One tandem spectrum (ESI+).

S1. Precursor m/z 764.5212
strong (>30%): 623.5034 [C41H67O4+] 624.5040 764.5250 [C43H75NO8P+ (precursor)]
medium (5-30%): 105.0694 [C8H9+] 119.0861 [C9H11+] 131.0871 184.0735 [C5H15NO4P+] 238.9700 623.4017 625.5131 681.8204 683.9551
weak (<5%): 226.1524 341.3130
Annotation?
Ion formula C43H75NO8P+; adduct and structure open. (p = 0.91). tR 7.9 min.

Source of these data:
Organism or sample type: Mus musculus
Instrument: Bruker impact HD (Q-TOF)
Study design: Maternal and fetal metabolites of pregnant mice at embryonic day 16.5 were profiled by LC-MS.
Sample: time: embryonic day 16.5
Study: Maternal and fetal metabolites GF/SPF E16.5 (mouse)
